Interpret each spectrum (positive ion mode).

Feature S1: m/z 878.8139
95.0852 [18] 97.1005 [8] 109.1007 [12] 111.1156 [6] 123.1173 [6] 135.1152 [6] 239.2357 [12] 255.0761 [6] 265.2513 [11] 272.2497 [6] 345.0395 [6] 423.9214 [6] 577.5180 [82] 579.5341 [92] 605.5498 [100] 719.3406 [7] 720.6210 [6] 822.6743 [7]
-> Lipid: TG 52:1 (C55H104O6, [M+NH4]+). Observed at 28.5 min.
Peaks: 95.0852: C7H11+ | 97.1005: C7H13+ | 109.1007: C8H13+ | 123.1173: C9H15+ | 239.2357: C16H31O+ | 265.2513: C18H33O+ | 577.5180: C37H69O4+ | 579.5341: C37H71O4+ | 605.5498: C39H73O4+

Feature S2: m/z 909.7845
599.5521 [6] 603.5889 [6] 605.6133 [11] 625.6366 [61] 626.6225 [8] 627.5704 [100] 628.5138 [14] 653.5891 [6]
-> Tentative composition C57H106NaO6+. Observed at 28.5 min.
Peaks: 627.5704: C42H75O3+

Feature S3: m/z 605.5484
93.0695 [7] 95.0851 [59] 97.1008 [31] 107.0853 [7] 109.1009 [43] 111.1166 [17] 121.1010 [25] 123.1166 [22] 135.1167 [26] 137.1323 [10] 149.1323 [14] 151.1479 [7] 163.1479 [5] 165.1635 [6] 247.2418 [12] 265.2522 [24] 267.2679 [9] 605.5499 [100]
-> Composition C39H73O4+; not identified further. Class: Glycerolipids. Confidence 0.96. Observed at 28.5 min.
Peaks: 93.0695: C7H9+ | 95.0851: C7H11+ | 97.1008: C7H13+ | 107.0853: C8H11+ | 109.1009: C8H13+ | 111.1166: C8H15+ | 121.1010: C9H13+ | 123.1166: C9H15+ | 135.1167: C10H15+ | 137.1323: C10H17+ | 149.1323: C11H17+ | 151.1479: C11H19+ | 163.1479: C12H19+ | 165.1635: C12H21+ | 247.2418: C18H31+ | 265.2522: C18H33O+ | 267.2679: C18H35O+ | 605.5499: precursor

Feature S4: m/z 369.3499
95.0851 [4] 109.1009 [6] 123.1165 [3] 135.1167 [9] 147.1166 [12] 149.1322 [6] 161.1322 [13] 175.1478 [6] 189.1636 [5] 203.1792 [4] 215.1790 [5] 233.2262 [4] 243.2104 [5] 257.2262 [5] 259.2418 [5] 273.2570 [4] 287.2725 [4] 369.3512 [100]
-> Composition C27H45+; not identified further. Confidence 1.00. Observed at 28.5 min.
Peaks: 95.0851: C7H11+ | 109.1009: C8H13+ | 123.1165: C9H15+ | 135.1167: C10H15+ | 147.1166: C11H15+ | 149.1322: C11H17+ | 161.1322: C12H17+ | 175.1478: C13H19+ | 189.1636: C14H21+ | 203.1792: C15H23+ | 215.1790: C16H23+ | 233.2262: C17H29+ | 243.2104: C18H27+ | 257.2262: C19H29+ | 259.2418: C19H31+ | 273.2570: C20H33+ | 287.2725: C21H35+ | 369.3512: precursor

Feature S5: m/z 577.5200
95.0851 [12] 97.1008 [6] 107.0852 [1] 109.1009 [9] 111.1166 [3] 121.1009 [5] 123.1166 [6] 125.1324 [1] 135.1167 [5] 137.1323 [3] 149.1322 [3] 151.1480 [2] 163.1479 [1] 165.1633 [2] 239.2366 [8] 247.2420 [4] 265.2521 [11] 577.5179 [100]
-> Composition C37H69O4+; not identified further. Class: Glycerolipids. Confidence 1.00. Observed at 28.6 min.
Peaks: 95.0851: C7H11+ | 97.1008: C7H13+ | 107.0852: C8H11+ | 109.1009: C8H13+ | 111.1166: C8H15+ | 121.1009: C9H13+ | 123.1166: C9H15+ | 125.1324: C9H17+ | 135.1167: C10H15+ | 137.1323: C10H17+ | 149.1322: C11H17+ | 151.1480: C11H19+ | 163.1479: C12H19+ | 165.1633: C12H21+ | 239.2366: C16H31O+ | 247.2420: C18H31+ | 265.2521: C18H33O+ | 577.5179: precursor

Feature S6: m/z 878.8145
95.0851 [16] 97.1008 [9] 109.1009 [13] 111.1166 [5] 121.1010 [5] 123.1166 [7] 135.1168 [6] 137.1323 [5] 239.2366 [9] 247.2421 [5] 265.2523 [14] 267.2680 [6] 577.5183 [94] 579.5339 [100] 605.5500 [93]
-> [M+NH4]+ of TG 52:1, C55H104O6 (rule-based lipid annotation). Observed at 28.6 min.
Peaks: 95.0851: C7H11+ | 97.1008: C7H13+ | 109.1009: C8H13+ | 111.1166: C8H15+ | 121.1010: C9H13+ | 123.1166: C9H15+ | 135.1168: C10H15+ | 137.1323: C10H17+ | 239.2366: C16H31O+ | 247.2421: C18H31+ | 265.2523: C18H33O+ | 267.2680: C18H35O+ | 577.5183: C37H69O4+ | 579.5339: C37H71O4+ | 605.5500: C39H73O4+

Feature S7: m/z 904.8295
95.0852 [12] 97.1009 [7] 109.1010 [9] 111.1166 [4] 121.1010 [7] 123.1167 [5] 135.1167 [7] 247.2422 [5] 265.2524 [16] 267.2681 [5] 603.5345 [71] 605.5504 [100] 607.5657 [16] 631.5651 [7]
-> [M+NH4]+ of TG 54:2, C57H106O6 (rule-based lipid annotation). Observed at 28.6 min.
Peaks: 95.0852: C7H11+ | 97.1009: C7H13+ | 109.1010: C8H13+ | 111.1166: C8H15+ | 121.1010: C9H13+ | 123.1167: C9H15+ | 135.1167: C10H15+ | 247.2422: C18H31+ | 265.2524: C18H33O+ | 267.2681: C18H35O+ | 603.5345: C39H71O4+ | 605.5504: C39H73O4+ | 607.5657: C39H75O4+ | 631.5651: C41H75O4+

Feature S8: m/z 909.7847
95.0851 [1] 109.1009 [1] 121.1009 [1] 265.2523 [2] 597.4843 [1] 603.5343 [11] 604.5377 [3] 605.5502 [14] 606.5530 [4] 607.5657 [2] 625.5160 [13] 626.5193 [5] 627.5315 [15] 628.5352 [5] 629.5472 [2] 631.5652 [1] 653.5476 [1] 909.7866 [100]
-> Likely formula C57H106O6 ([M+Na]+, ion C57H106NaO6+). Class: Glycerolipids. Confidence 0.95. Observed at 28.6 min.
Peaks: 95.0851: C7H11+ | 109.1009: C8H13+ | 121.1009: C9H13+ | 265.2523: C18H33O+ | 597.4843: C37H66NaO4+ | 603.5343: C39H71O4+ | 605.5502: C39H73O4+ | 607.5657: C39H75O4+ | 625.5160: C39H70NaO4+ | 631.5652: C41H75O4+ | 653.5476: C41H74NaO4+ | 909.7866: precursor

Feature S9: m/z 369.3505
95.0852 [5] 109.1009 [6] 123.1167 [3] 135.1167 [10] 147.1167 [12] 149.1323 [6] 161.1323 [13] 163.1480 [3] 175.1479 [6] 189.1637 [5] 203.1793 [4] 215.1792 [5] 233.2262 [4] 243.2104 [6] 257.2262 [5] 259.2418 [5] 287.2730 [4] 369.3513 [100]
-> Composition C27H45+; not identified further. Class: Steroids and steroid derivatives. Confidence 1.00. Observed at 28.6 min.
Peaks: 95.0852: C7H11+ | 109.1009: C8H13+ | 123.1167: C9H15+ | 135.1167: C10H15+ | 147.1167: C11H15+ | 149.1323: C11H17+ | 161.1323: C12H17+ | 163.1480: C12H19+ | 175.1479: C13H19+ | 189.1637: C14H21+ | 203.1793: C15H23+ | 215.1792: C16H23+ | 233.2262: C17H29+ | 243.2104: C18H27+ | 257.2262: C19H29+ | 259.2418: C19H31+ | 287.2730: C21H35+ | 369.3513: precursor

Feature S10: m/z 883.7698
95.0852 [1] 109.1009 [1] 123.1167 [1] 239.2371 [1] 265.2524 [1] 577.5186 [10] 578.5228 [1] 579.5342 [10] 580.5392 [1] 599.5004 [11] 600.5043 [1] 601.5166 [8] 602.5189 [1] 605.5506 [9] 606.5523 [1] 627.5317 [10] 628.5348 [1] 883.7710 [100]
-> Likely formula C55H104O6 ([M+Na]+, ion C55H104NaO6+). Class: Glycerolipids. Confidence 0.99. Observed at 28.7 min.
Peaks: 95.0852: C7H11+ | 109.1009: C8H13+ | 123.1167: C9H15+ | 239.2371: C16H31O+ | 265.2524: C18H33O+ | 577.5186: C37H69O4+ | 579.5342: C37H71O4+ | 599.5004: C37H68NaO4+ | 605.5506: C39H73O4+ | 627.5317: C39H72NaO4+ | 883.7710: precursor

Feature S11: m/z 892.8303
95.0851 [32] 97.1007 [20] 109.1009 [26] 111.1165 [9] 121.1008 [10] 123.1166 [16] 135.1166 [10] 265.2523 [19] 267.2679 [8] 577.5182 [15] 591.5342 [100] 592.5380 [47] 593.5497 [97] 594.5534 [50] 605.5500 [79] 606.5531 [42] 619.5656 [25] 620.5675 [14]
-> Lipid: TG 53:1 (C56H106O6, [M+NH4]+). Observed at 28.7 min.
Peaks: 95.0851: C7H11+ | 97.1007: C7H13+ | 109.1009: C8H13+ | 111.1165: C8H15+ | 121.1008: C9H13+ | 123.1166: C9H15+ | 135.1166: C10H15+ | 265.2523: C18H33O+ | 267.2679: C18H35O+ | 577.5182: C37H69O4+ | 591.5342: C38H71O4+ | 593.5497: C38H73O4+ | 605.5500: C39H73O4+ | 619.5656: C40H75O4+

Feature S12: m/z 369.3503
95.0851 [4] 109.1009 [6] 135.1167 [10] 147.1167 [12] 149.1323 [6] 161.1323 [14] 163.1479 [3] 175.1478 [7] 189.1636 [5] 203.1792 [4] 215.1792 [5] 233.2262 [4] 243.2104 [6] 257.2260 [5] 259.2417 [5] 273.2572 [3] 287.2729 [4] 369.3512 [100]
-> Composition C27H45+; not identified further. Class: Steroids and steroid derivatives. Confidence 1.00. Observed at 28.8 min.
Peaks: 95.0851: C7H11+ | 109.1009: C8H13+ | 135.1167: C10H15+ | 147.1167: C11H15+ | 149.1323: C11H17+ | 161.1323: C12H17+ | 163.1479: C12H19+ | 175.1478: C13H19+ | 189.1636: C14H21+ | 203.1792: C15H23+ | 215.1792: C16H23+ | 233.2262: C17H29+ | 243.2104: C18H27+ | 257.2260: C19H29+ | 259.2417: C19H31+ | 273.2572: C20H33+ | 287.2729: C21H35+ | 369.3512: precursor

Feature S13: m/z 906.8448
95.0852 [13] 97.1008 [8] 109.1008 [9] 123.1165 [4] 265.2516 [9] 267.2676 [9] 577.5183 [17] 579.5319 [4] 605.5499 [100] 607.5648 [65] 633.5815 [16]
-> Level 3: TG 54:1 | C57H108O6 | [M+NH4]+. Observed at 28.9 min.
Peaks: 95.0852: C7H11+ | 97.1008: C7H13+ | 109.1008: C8H13+ | 123.1165: C9H15+ | 265.2516: C18H33O+ | 267.2676: C18H35O+ | 577.5183: C37H69O4+ | 579.5319: C37H71O4+ | 605.5499: C39H73O4+ | 607.5648: C39H75O4+ | 633.5815: C41H77O4+

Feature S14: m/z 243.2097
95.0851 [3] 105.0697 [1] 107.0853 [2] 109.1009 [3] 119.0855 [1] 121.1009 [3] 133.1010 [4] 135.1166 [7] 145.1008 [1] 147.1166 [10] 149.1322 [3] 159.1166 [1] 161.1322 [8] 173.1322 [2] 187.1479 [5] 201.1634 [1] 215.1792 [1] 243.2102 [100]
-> Composition C18H27+; not identified further. Confidence 1.00. Observed at 29.0 min.
Peaks: 95.0851: C7H11+ | 105.0697: C8H9+ | 107.0853: C8H11+ | 109.1009: C8H13+ | 119.0855: C9H11+ | 121.1009: C9H13+ | 133.1010: C10H13+ | 135.1166: C10H15+ | 145.1008: C11H13+ | 147.1166: C11H15+ | 149.1322: C11H17+ | 159.1166: C12H15+ | 161.1322: C12H17+ | 173.1322: C13H17+ | 187.1479: C14H19+ | 201.1634: C15H21+ | 215.1792: C16H23+ | 243.2102: precursor

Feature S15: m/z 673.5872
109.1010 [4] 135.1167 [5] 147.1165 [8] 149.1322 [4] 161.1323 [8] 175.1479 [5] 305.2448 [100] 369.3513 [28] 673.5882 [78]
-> Likely formula C45H78O2 ([M+Na]+, ion C45H78NaO2+). Class: Steroids and steroid derivatives. Confidence 0.97. Observed at 29.0 min.
Peaks: 109.1010: C8H13+ | 135.1167: C10H15+ | 147.1165: C11H15+ | 149.1322: C11H17+ | 161.1323: C12H17+ | 175.1479: C13H19+ | 305.2448: C18H34NaO2+ | 369.3513: C27H45+ | 673.5882: precursor

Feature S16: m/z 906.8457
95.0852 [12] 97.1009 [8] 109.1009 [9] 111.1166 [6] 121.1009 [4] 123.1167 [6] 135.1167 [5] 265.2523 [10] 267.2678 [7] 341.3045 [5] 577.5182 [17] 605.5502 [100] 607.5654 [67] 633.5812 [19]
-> Level 3: TG 54:1 | C57H108O6 | [M+NH4]+. Observed at 29.1 min.
Peaks: 95.0852: C7H11+ | 97.1009: C7H13+ | 109.1009: C8H13+ | 111.1166: C8H15+ | 121.1009: C9H13+ | 123.1167: C9H15+ | 135.1167: C10H15+ | 265.2523: C18H33O+ | 267.2678: C18H35O+ | 341.3045: C21H41O3+ | 577.5182: C37H69O4+ | 605.5502: C39H73O4+ | 607.5654: C39H75O4+ | 633.5812: C41H77O4+

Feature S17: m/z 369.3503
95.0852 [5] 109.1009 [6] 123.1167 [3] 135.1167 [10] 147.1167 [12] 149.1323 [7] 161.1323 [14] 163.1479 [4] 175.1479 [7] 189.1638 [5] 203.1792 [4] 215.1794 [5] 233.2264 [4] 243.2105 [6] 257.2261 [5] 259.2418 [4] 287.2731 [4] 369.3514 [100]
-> Composition C27H45+; not identified further. Class: Steroids and steroid derivatives. Confidence 1.00. Observed at 29.2 min.
Peaks: 95.0852: C7H11+ | 109.1009: C8H13+ | 123.1167: C9H15+ | 135.1167: C10H15+ | 147.1167: C11H15+ | 149.1323: C11H17+ | 161.1323: C12H17+ | 163.1479: C12H19+ | 175.1479: C13H19+ | 189.1638: C14H21+ | 203.1792: C15H23+ | 215.1794: C16H23+ | 233.2264: C17H29+ | 243.2105: C18H27+ | 257.2261: C19H29+ | 259.2418: C19H31+ | 287.2731: C21H35+ | 369.3514: precursor

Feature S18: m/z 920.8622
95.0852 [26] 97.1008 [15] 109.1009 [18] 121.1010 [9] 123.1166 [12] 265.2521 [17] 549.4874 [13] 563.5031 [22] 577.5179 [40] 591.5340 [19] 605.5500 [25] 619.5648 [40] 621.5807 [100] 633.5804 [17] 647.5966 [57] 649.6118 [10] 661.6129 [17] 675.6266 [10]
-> [M+NH4]+ of TG 55:1, C58H110O6 (rule-based lipid annotation). Observed at 29.2 min.
Peaks: 95.0852: C7H11+ | 97.1008: C7H13+ | 109.1009: C8H13+ | 121.1010: C9H13+ | 123.1166: C9H15+ | 265.2521: C18H33O+ | 549.4874: C35H65O4+ | 563.5031: C36H67O4+ | 577.5179: C37H69O4+ | 591.5340: C38H71O4+ | 605.5500: C39H73O4+ | 619.5648: C40H75O4+ | 621.5807: C40H77O4+ | 633.5804: C41H77O4+ | 647.5966: C42H79O4+ | 649.6118: C42H81O4+ | 661.6129: C43H81O4+ | 675.6266: C44H83O4+

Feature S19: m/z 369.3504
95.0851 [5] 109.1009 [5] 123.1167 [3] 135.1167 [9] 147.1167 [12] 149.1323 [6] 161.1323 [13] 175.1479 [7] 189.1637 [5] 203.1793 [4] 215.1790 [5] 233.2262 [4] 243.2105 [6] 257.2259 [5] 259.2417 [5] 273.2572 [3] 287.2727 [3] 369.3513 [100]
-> Composition C27H45+; not identified further. Class: Steroids and steroid derivatives. Confidence 1.00. Observed at 29.3 min.
Peaks: 95.0851: C7H11+ | 109.1009: C8H13+ | 123.1167: C9H15+ | 135.1167: C10H15+ | 147.1167: C11H15+ | 149.1323: C11H17+ | 161.1323: C12H17+ | 175.1479: C13H19+ | 189.1637: C14H21+ | 203.1793: C15H23+ | 215.1790: C16H23+ | 233.2262: C17H29+ | 243.2105: C18H27+ | 257.2259: C19H29+ | 259.2417: C19H31+ | 273.2572: C20H33+ | 287.2727: C21H35+ | 369.3513: precursor

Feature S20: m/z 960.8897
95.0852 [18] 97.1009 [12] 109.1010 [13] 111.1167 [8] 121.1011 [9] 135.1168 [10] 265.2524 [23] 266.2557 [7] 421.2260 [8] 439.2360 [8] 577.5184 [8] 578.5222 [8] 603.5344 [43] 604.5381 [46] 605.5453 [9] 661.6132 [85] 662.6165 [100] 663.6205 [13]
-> triacylglycerol; TG 58:2; C61H114O6; [M+NH4]+. Observed at 29.3 min.
Peaks: 95.0852: C7H11+ | 97.1009: C7H13+ | 109.1010: C8H13+ | 111.1167: C8H15+ | 121.1011: C9H13+ | 135.1168: C10H15+ | 265.2524: C18H33O+ | 577.5184: C37H69O4+ | 603.5344: C39H71O4+ | 661.6132: C43H81O4+

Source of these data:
Source: Homo sapiens
Acquired on: LTQ Velos ETD
Clinical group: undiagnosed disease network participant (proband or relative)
Material: blood plasma
Method: LC-MS/MS lipidomics, positive mode
Title: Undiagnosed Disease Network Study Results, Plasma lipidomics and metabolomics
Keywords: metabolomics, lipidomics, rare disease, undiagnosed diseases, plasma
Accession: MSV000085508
